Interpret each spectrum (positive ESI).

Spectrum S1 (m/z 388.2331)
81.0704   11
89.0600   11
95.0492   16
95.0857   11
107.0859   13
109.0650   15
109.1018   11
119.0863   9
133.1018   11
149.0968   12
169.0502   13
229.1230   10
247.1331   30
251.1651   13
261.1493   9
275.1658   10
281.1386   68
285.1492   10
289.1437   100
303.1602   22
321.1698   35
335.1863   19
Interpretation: C19H34NO7+; most likely C19H30O7 as [M+NH4]+. No structure assigned. Retention time: 483 s.
Peak formulas, by exact mass: 335.1863 C19H27O5+; 321.1698 C18H25O5+; 303.1602 C18H23O4+; 289.1437 C17H21O4+; 285.1492 C18H21O3+; 261.1493 C16H21O3+; 251.1651 C15H23O3+; 169.0502 C8H9O4+; 149.0968 C10H13O+; 133.1018 C10H13+; 119.0863 C9H11+; 109.1018 C8H13+; 109.0650 C7H9O+; 107.0859 C8H11+; 95.0857 C7H11+; 95.0492 C6H7O+; 89.0600 C4H9O2+; 81.0704 C6H9+

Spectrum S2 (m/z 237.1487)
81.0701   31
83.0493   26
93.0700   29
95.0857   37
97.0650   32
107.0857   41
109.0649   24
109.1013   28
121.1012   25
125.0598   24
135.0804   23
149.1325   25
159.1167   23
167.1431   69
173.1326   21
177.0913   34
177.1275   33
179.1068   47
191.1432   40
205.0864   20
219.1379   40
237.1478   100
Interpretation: Level 3: related to the [M+H-2H2O]+ ion of Dihydroartemisinin, CC1CCC2C(C)C(O)OC3OC4(C)CCC1C32OO4, with -C (-12.0000 Da). Ion formula C14H21O3+. The formula is firmer than the structure. Retention time: 484 s.
Peak formulas, by exact mass: 237.1478 C14H21O3+ (precursor); 219.1379 C14H19O2+; 191.1432 C13H19O+; 179.1068 C11H15O2+; 177.1275 C12H17O+; 173.1326 C13H17+; 159.1167 C12H15+; 149.1325 C11H17+; 135.0804 C9H11O+; 125.0598 C7H9O2+; 109.1013 C8H13+; 109.0649 C7H9O+; 107.0857 C8H11+; 97.0650 C6H9O+; 95.0857 C7H11+; 93.0700 C7H9+; 83.0493 C5H7O+; 81.0701 C6H9+

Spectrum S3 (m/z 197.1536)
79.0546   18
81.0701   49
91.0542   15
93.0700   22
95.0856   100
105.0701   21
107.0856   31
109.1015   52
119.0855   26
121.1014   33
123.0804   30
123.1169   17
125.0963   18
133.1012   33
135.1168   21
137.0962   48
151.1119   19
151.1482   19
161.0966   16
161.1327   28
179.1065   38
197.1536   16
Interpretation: The ion is C12H21O2+. Retention time: 486 s.
Peak formulas, by exact mass: 197.1536 C12H21O2+ (precursor); 161.1327 C12H17+; 151.1482 C11H19+; 151.1119 C10H15O+; 137.0962 C9H13O+; 135.1168 C10H15+; 133.1012 C10H13+; 125.0963 C8H13O+; 123.1169 C9H15+; 123.0804 C8H11O+; 119.0855 C9H11+; 109.1015 C8H13+; 107.0856 C8H11+; 105.0701 C8H9+; 95.0856 C7H11+; 93.0700 C7H9+; 91.0542 C7H7+; 81.0701 C6H9+; 79.0546 C6H7+

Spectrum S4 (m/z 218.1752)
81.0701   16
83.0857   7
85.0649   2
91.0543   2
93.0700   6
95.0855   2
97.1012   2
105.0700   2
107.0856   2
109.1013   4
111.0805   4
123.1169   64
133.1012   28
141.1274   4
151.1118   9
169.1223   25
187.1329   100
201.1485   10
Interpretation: The ion is C11H24NO3+. Likely class: Fatty Acyls. Retention time: 487 s.
Peak formulas, by exact mass: 201.1485 C11H21O3+; 187.1329 C10H19O3+; 169.1223 C10H17O2+; 151.1118 C10H15O+; 133.1012 C10H13+; 123.1169 C9H15+; 111.0805 C7H11O+; 93.0700 C7H9+; 83.0857 C6H11+; 81.0701 C6H9+

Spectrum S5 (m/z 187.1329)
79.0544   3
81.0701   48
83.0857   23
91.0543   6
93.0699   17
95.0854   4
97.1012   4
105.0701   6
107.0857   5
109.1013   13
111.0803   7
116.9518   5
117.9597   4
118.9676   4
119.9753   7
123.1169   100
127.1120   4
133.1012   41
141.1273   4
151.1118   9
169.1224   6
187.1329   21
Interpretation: The ion is C10H19O3+. May be an in-source fragment. May be an in-source fragment of S4. Retention time: 488 s.
Peak formulas, by exact mass: 187.1329 C10H19O3+ (precursor); 169.1224 C10H17O2+; 151.1118 C10H15O+; 141.1273 C9H17O+; 133.1012 C10H13+; 123.1169 C9H15+; 111.0803 C7H11O+; 109.1013 C8H13+; 107.0857 C8H11+; 105.0701 C8H9+; 95.0854 C7H11+; 93.0699 C7H9+; 91.0543 C7H7+; 83.0857 C6H11+; 81.0701 C6H9+

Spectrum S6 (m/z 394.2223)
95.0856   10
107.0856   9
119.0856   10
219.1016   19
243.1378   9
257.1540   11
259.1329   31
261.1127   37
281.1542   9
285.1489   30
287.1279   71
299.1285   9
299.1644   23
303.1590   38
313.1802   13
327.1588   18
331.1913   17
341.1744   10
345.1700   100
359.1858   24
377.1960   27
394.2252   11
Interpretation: C21H32NO6+; most likely C21H28O6 as [M+NH4]+. No structure assigned. Retention time: 488 s.
Peak formulas, by exact mass: 394.2252 C21H32NO6+ (precursor); 377.1960 C21H29O6+; 359.1858 C21H27O5+; 345.1700 C20H25O5+; 341.1744 C21H25O4+; 331.1913 C20H27O4+; 327.1588 C20H23O4+; 313.1802 C20H25O3+; 303.1590 C18H23O4+; 299.1644 C19H23O3+; 299.1285 C18H19O4+; 285.1489 C18H21O3+; 281.1542 C19H21O2+; 261.1127 C15H17O4+; 259.1329 C16H19O3+; 257.1540 C17H21O2+; 243.1378 C16H19O2+; 219.1016 C13H15O3+; 119.0856 C9H11+; 107.0856 C8H11+; 95.0856 C7H11+

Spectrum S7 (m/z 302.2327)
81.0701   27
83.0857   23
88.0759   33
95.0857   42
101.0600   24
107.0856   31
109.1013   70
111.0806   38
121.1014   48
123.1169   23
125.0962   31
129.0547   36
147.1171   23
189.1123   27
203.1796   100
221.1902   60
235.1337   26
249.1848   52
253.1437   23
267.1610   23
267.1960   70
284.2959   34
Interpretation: The ion is C16H32NO4+. Retention time: 489 s.
Peak formulas, by exact mass: 267.1960 C16H27O3+; 249.1848 C16H25O2+; 221.1902 C15H25O+; 203.1796 C15H23+; 189.1123 C9H17O4+; 147.1171 C11H15+; 129.0547 C6H9O3+; 125.0962 C8H13O+; 123.1169 C9H15+; 111.0806 C7H11O+; 109.1013 C8H13+; 107.0856 C8H11+; 101.0600 C5H9O2+; 95.0857 C7H11+; 83.0857 C6H11+; 81.0701 C6H9+

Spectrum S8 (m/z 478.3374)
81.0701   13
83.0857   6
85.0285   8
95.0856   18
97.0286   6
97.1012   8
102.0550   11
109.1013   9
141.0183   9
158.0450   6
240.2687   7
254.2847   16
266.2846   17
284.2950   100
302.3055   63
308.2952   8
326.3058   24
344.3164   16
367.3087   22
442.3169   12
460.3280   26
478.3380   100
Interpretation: The ion is C24H48NO8+. Retention time: 490 s.
Peak formulas, by exact mass: 478.3380 C24H48NO8+ (precursor); 460.3280 C24H46NO7+; 442.3169 C24H44NO6+; 344.3164 C20H42NO3+; 326.3058 C20H40NO2+; 308.2952 C20H38NO+; 302.3055 C18H40NO2+; 284.2950 C18H38NO+; 266.2846 C18H36N+; 254.2847 C17H36N+; 240.2687 C16H34N+; 158.0450 C6H8NO4+; 141.0183 C6H5O4+; 109.1013 C8H13+; 102.0550 C4H8NO2+; 97.1012 C7H13+; 97.0286 C5H5O2+; 95.0856 C7H11+; 85.0285 C4H5O2+; 83.0857 C6H11+; 81.0701 C6H9+

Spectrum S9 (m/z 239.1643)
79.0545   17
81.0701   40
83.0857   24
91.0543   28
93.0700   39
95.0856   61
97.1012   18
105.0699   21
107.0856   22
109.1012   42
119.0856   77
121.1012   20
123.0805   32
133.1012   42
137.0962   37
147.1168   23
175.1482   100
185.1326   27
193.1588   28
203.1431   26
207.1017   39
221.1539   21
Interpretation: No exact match. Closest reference: Brassylic acid, O=C(O)CCCCCCCCCCCC(=O)O ([M+H-H2O]+ 227.1642), shifted by +12.0000 (+C). That gives C14H23O3+. The scaffold is a hypothesis. Retention time: 491 s.
Peak formulas, by exact mass: 221.1539 C14H21O2+; 203.1431 C14H19O+; 193.1588 C13H21O+; 185.1326 C14H17+; 175.1482 C13H19+; 147.1168 C11H15+; 137.0962 C9H13O+; 133.1012 C10H13+; 123.0805 C8H11O+; 119.0856 C9H11+; 109.1012 C8H13+; 107.0856 C8H11+; 105.0699 C8H9+; 97.1012 C7H13+; 95.0856 C7H11+; 93.0700 C7H9+; 91.0543 C7H7+; 83.0857 C6H11+; 81.0701 C6H9+; 79.0545 C6H7+

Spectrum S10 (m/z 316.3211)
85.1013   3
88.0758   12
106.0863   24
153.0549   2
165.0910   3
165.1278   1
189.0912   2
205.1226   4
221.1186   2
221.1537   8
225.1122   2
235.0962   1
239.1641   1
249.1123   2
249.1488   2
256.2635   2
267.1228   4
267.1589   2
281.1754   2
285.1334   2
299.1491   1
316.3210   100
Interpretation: The ion is C19H42NO2+. Retention time: 492 s.
Ranked candidates for C19H38O2 [M+NH4]+: FA 19:0, CCCCCCCCCCCCCCCCCCC(=O)O: 0.30; Methyl stearate, CCCCCCCCCCCCCCCCCC(=O)OC: 0.18; none of these: 0.52
Peak formulas, by exact mass: 316.3210 C19H42NO2+ (precursor); 256.2635 C16H34NO+; 106.0863 C4H12NO2+; 88.0758 C4H10NO+; 85.1013 C6H13+

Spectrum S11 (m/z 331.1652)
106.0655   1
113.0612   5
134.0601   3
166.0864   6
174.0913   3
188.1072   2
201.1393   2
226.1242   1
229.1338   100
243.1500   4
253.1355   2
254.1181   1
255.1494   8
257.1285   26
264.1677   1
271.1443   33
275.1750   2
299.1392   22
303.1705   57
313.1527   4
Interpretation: C18H23N2O4+; most likely C18H22N2O4 as [M+H]+. No structure assigned. Retention time: 494 s.
Ranked candidates for C18H22N2O4 [M+H]+: CCC1=C(C)C(=O)NC1=Cc1[nH]c(C=O)c(CCC(=O)OC)c1C: 0.30; CCC1=C(C)C(=Cc2[nH]c(C=O)c(CCC(=O)OC)c2C)NC1=O: 0.05; none of these: 0.65
Peak formulas, by exact mass: 303.1705 C17H23N2O3+; 299.1392 C17H19N2O3+; 271.1443 C16H19N2O2+; 257.1285 C15H17N2O2+; 255.1494 C16H19N2O+; 243.1500 C15H19N2O+; 229.1338 C14H17N2O+; 166.0864 C9H12NO2+

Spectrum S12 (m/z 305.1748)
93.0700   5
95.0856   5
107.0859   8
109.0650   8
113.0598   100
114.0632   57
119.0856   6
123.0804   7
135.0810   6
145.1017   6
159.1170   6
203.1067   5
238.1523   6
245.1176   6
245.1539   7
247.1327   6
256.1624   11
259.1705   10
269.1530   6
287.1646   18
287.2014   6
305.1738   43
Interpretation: The ion is C18H25O4+. Retention time: 494 s.
Peak formulas, by exact mass: 305.1738 C18H25O4+ (precursor); 287.1646 C18H23O3+; 269.1530 C18H21O2+; 247.1327 C15H19O3+; 245.1539 C16H21O2+; 245.1176 C15H17O3+; 203.1067 C13H15O2+; 159.1170 C12H15+; 145.1017 C11H13+; 135.0810 C9H11O+; 123.0804 C8H11O+; 119.0856 C9H11+; 113.0598 C6H9O2+; 109.0650 C7H9O+; 107.0859 C8H11+; 95.0856 C7H11+; 93.0700 C7H9+

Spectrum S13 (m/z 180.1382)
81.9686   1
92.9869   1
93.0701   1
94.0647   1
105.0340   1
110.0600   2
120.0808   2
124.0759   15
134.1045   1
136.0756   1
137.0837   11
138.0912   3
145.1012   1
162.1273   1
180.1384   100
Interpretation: The ion is C11H18NO+. Retention time: 494 s.
Peak formulas, by exact mass: 180.1384 C11H18NO+ (precursor); 162.1273 C11H16N+; 145.1012 C11H13+; 138.0912 C8H12NO+; 137.0837 C8H11NO+•; 136.0756 C8H10NO+; 124.0759 C7H10NO+; 120.0808 C8H10N+; 110.0600 C6H8NO+; 93.0701 C7H9+

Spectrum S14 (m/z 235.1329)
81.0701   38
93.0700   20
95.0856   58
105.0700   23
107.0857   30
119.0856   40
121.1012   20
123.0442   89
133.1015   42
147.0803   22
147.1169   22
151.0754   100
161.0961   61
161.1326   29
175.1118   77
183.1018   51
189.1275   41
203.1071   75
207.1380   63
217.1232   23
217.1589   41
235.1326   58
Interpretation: The ion is C14H19O3+. Retention time: 494 s.
Peak formulas, by exact mass: 235.1326 C14H19O3+ (precursor); 217.1232 C14H17O2+; 207.1380 C13H19O2+; 203.1071 C13H15O2+; 189.1275 C13H17O+; 183.1018 C10H15O3+; 175.1118 C12H15O+; 161.1326 C12H17+; 161.0961 C11H13O+; 151.0754 C9H11O2+; 147.1169 C11H15+; 147.0803 C10H11O+; 133.1015 C10H13+; 123.0442 C7H7O2+; 119.0856 C9H11+; 107.0857 C8H11+; 105.0700 C8H9+; 95.0856 C7H11+; 93.0700 C7H9+; 81.0701 C6H9+

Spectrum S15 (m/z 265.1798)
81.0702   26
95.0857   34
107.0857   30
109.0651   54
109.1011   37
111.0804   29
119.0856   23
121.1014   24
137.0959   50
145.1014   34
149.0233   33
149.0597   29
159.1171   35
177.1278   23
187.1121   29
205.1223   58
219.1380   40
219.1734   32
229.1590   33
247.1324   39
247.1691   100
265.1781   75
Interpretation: No annotation. Retention time: 496 s.

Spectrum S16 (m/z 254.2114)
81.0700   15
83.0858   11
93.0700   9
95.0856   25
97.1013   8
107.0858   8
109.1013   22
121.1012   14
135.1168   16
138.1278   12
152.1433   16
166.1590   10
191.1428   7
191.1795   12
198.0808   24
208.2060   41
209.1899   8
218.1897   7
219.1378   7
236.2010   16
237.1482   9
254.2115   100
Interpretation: The ion is C15H28NO2+. Retention time: 497 s.
Peak formulas, by exact mass: 254.2115 C15H28NO2+ (precursor); 236.2010 C15H26NO+; 218.1897 C15H24N+; 209.1899 C14H25O+; 208.2060 C14H26N+; 191.1795 C14H23+; 191.1428 C13H19O+; 166.1590 C11H20N+; 152.1433 C10H18N+; 138.1278 C9H16N+; 135.1168 C10H15+; 109.1013 C8H13+; 107.0858 C8H11+; 97.1013 C7H13+; 95.0856 C7H11+; 93.0700 C7H9+; 83.0858 C6H11+; 81.0700 C6H9+

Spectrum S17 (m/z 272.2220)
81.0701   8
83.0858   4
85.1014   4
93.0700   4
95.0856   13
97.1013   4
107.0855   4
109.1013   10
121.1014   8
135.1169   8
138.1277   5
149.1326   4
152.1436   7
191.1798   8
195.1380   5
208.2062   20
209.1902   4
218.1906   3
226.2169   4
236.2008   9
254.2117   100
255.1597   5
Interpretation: C15H30NO3+; most likely C15H29NO3 as [M+H]+. No structure assigned. Retention time: 497 s.
Ranked candidates for C15H29NO3 [M+H]+: 15-amino-15-oxopentadecanoic acid, NC(=O)CCCCCCCCCCCCCC(=O)O (in silico): 0.16; none of these: 0.84
Peak formulas, by exact mass: 254.2117 C15H28NO2+; 236.2008 C15H26NO+; 226.2169 C14H28NO+; 208.2062 C14H26N+; 195.1380 C12H19O2+; 191.1798 C14H23+; 152.1436 C10H18N+; 138.1277 C9H16N+; 135.1169 C10H15+; 109.1013 C8H13+; 107.0855 C8H11+; 95.0856 C7H11+; 83.0858 C6H11+; 81.0701 C6H9+

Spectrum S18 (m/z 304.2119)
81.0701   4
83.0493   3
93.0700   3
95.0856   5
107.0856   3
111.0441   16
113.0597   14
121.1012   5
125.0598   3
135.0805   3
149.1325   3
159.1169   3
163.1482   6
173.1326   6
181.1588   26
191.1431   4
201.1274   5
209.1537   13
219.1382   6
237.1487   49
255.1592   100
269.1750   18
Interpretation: The ion is C15H30NO5+. Retention time: 500 s.
Peak formulas, by exact mass: 269.1750 C15H25O4+; 255.1592 C14H23O4+; 237.1487 C14H21O3+; 219.1382 C14H19O2+; 209.1537 C13H21O2+; 201.1274 C14H17O+; 191.1431 C13H19O+; 181.1588 C12H21O+; 173.1326 C13H17+; 163.1482 C12H19+; 113.0597 C6H9O2+; 111.0441 C6H7O2+; 95.0856 C7H11+; 81.0701 C6H9+

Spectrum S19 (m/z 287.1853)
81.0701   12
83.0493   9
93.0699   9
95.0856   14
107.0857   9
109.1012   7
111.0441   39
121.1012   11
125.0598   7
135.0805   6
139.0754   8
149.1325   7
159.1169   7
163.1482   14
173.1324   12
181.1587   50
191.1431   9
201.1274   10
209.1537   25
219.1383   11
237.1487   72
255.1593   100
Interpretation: C15H27O5+; most likely C15H26O5 as [M+H]+. No structure assigned. Retention time: 500 s.
Ranked candidates for C15H26O5 [M+H]+: COC(=O)CCC(=O)CCCCCCCCCC(=O)O (in silico): 0.06; 4-oxopentadecanedioic acid, O=C(O)CCCCCCCCCCC(=O)CCC(=O)O: 0.04; none of these: 0.90
Peak formulas, by exact mass: 255.1593 C14H23O4+; 237.1487 C14H21O3+; 219.1383 C14H19O2+; 209.1537 C13H21O2+; 201.1274 C14H17O+; 191.1431 C13H19O+; 181.1587 C12H21O+; 173.1324 C13H17+; 163.1482 C12H19+; 159.1169 C12H15+; 149.1325 C11H17+; 139.0754 C8H11O2+; 135.0805 C9H11O+; 125.0598 C7H9O2+; 111.0441 C6H7O2+; 109.1012 C8H13+; 107.0857 C8H11+; 95.0856 C7H11+; 93.0699 C7H9+; 83.0493 C5H7O+; 81.0701 C6H9+

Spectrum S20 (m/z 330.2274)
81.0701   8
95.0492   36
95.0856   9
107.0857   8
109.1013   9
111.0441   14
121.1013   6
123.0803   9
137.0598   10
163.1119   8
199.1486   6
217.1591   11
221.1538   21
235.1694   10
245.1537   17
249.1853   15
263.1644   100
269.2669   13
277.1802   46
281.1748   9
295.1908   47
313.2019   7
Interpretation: The ion is C17H32NO5+. Retention time: 502 s.
Peak formulas, by exact mass: 313.2019 C17H29O5+; 295.1908 C17H27O4+; 281.1748 C16H25O4+; 277.1802 C17H25O3+; 263.1644 C16H23O3+; 249.1853 C16H25O2+; 245.1537 C16H21O2+; 235.1694 C15H23O2+; 221.1538 C14H21O2+; 217.1591 C15H21O+; 199.1486 C15H19+; 163.1119 C11H15O+; 137.0598 C8H9O2+; 123.0803 C8H11O+; 111.0441 C6H7O2+; 109.1013 C8H13+; 107.0857 C8H11+; 95.0856 C7H11+; 95.0492 C6H7O+; 81.0701 C6H9+

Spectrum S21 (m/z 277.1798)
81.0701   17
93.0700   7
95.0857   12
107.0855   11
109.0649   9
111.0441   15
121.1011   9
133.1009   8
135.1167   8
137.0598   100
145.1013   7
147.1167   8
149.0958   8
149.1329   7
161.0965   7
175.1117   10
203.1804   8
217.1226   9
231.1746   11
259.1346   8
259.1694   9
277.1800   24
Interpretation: The ion is C17H25O3+. Co-elutes with S20, which gives this ion as a fragment: possibly formed in the source. Retention time: 502 s.
Peak formulas, by exact mass: 277.1800 C17H25O3+ (precursor); 259.1694 C17H23O2+; 231.1746 C16H23O+; 217.1226 C14H17O2+; 203.1804 C15H23+; 175.1117 C12H15O+; 161.0965 C11H13O+; 149.1329 C11H17+; 149.0958 C10H13O+; 147.1167 C11H15+; 145.1013 C11H13+; 137.0598 C8H9O2+; 135.1167 C10H15+; 133.1009 C10H13+; 111.0441 C6H7O2+; 109.0649 C7H9O+; 107.0855 C8H11+; 95.0857 C7H11+; 93.0700 C7H9+; 81.0701 C6H9+

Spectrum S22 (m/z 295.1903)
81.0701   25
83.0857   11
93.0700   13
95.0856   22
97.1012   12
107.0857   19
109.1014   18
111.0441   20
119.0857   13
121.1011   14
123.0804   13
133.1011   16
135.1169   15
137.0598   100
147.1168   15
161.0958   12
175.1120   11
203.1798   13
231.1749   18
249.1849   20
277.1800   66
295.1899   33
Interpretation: The ion is C17H27O4+. Retention time: 502 s.
Peak formulas, by exact mass: 295.1899 C17H27O4+ (precursor); 277.1800 C17H25O3+; 249.1849 C16H25O2+; 231.1749 C16H23O+; 203.1798 C15H23+; 175.1120 C12H15O+; 161.0958 C11H13O+; 147.1168 C11H15+; 137.0598 C8H9O2+; 135.1169 C10H15+; 133.1011 C10H13+; 123.0804 C8H11O+; 119.0857 C9H11+; 111.0441 C6H7O2+; 109.1014 C8H13+; 107.0857 C8H11+; 97.1012 C7H13+; 95.0856 C7H11+; 93.0700 C7H9+; 83.0857 C6H11+; 81.0701 C6H9+

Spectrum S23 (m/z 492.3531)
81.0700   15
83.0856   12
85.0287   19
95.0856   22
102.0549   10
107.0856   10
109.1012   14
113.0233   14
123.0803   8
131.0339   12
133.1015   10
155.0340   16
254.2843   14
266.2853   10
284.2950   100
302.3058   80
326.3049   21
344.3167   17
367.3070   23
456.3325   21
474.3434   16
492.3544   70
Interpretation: C25H50NO8+; most likely C25H49NO8 as [M+H]+. No structure assigned. Retention time: 503 s.
Peak formulas, by exact mass: 492.3544 C25H50NO8+ (precursor); 474.3434 C25H48NO7+; 456.3325 C25H46NO6+; 344.3167 C20H42NO3+; 326.3049 C20H40NO2+; 302.3058 C18H40NO2+; 284.2950 C18H38NO+; 266.2853 C18H36N+; 254.2843 C17H36N+; 155.0340 C7H7O4+; 133.1015 C10H13+; 131.0339 C5H7O4+; 123.0803 C8H11O+; 113.0233 C5H5O3+; 109.1012 C8H13+; 107.0856 C8H11+; 102.0549 C4H8NO2+; 95.0856 C7H11+; 85.0287 C4H5O2+; 83.0856 C6H11+; 81.0700 C6H9+

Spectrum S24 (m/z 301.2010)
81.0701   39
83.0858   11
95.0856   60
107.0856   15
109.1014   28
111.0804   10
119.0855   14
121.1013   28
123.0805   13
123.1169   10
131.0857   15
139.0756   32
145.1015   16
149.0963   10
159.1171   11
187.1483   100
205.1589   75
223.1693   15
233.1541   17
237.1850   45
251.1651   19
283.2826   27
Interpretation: C16H29O5+; most likely C16H28O5 as [M+H]+. No structure assigned. Retention time: 505 s.
Peak formulas, by exact mass: 251.1651 C15H23O3+; 237.1850 C15H25O2+; 233.1541 C15H21O2+; 223.1693 C14H23O2+; 205.1589 C14H21O+; 187.1483 C14H19+; 159.1171 C12H15+; 149.0963 C10H13O+; 145.1015 C11H13+; 139.0756 C8H11O2+; 131.0857 C10H11+; 123.1169 C9H15+; 123.0805 C8H11O+; 119.0855 C9H11+; 111.0804 C7H11O+; 109.1014 C8H13+; 107.0856 C8H11+; 95.0856 C7H11+; 83.0858 C6H11+; 81.0701 C6H9+

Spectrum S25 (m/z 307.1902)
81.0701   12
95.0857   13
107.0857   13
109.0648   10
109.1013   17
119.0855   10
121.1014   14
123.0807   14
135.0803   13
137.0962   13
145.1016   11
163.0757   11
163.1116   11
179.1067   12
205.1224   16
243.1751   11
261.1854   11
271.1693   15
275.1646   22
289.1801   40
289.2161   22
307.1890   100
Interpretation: The ion is C18H27O4+. Retention time: 505 s.
Peak formulas, by exact mass: 307.1890 C18H27O4+ (precursor); 289.1801 C18H25O3+; 275.1646 C17H23O3+; 271.1693 C18H23O2+; 261.1854 C17H25O2+; 243.1751 C17H23O+; 205.1224 C13H17O2+; 179.1067 C11H15O2+; 163.1116 C11H15O+; 163.0757 C10H11O2+; 145.1016 C11H13+; 137.0962 C9H13O+; 135.0803 C9H11O+; 123.0807 C8H11O+; 119.0855 C9H11+; 109.1013 C8H13+; 109.0648 C7H9O+; 107.0857 C8H11+; 95.0857 C7H11+; 81.0701 C6H9+

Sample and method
Source given for the study: environmental samples
Sample: method: laboratory 1; extract: PPL solid-phase extraction; material: algae extract 45% in marine DOM
Project: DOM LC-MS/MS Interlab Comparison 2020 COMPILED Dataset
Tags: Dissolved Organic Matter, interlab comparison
